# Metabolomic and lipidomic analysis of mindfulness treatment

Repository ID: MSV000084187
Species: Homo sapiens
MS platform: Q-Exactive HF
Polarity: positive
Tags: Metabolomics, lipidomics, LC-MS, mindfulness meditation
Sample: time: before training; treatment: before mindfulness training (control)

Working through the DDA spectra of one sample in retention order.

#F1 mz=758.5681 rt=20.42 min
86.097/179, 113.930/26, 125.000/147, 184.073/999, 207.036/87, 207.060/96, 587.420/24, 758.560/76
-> Main product ions: 184.073 C5H15NO4P+, 86.097 C5H12N+. [M+H]+ of PC 34:2, C42H80NO8P (rule-based lipid annotation). Sum composition; the individual chains are not resolved.

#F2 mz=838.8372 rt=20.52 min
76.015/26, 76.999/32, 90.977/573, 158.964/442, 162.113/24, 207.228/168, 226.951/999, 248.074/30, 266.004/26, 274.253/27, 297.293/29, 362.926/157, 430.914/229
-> No confident match or formula.

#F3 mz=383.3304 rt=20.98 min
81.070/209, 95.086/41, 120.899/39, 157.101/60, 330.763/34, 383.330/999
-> Main product ions: 157.101 C12H13+, 95.086 C7H11+, 81.070 C6H9+. The ion is C27H43O+.
Structure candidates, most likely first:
  35% 3,5-cholestadien-7-one, CC(C)CCCC(C)C1CCC2C3C(=O)C=C4C=CCCC4(C)C3CCC12C as [M+H]+
  13% CC(C)CCCC(C)C1CCC2C3C(C=O)=C4C=CCCC4(C)C3CCC12C as [M+H]+
  9% 7-Oxocholesterol, CC(C)CCCC(C)C1CCC2C3C(=O)C=C4CC(O)CCC4(C)C3CCC12C as [M+H-H2O]+
  43% not listed

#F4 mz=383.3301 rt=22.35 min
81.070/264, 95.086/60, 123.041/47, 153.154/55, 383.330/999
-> Peaks explained: 95.086 C7H11+, 81.070 C6H9+. The ion is C27H43O+.
Structure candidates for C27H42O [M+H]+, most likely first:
  33% 3,5-cholestadien-7-one, CC(C)CCCC(C)C1CCC2C3C(=O)C=C4C=CCCC4(C)C3CCC12C
  20% CC(C)CCCC(C)C1CCC2C3C(C=O)=C4C=CCCC4(C)C3CCC12C
  6% CC(C)CCCC(C)C1CCC2C3CC=C4C(=O)C=CCC4(C)C3CCC12C
  41% not listed
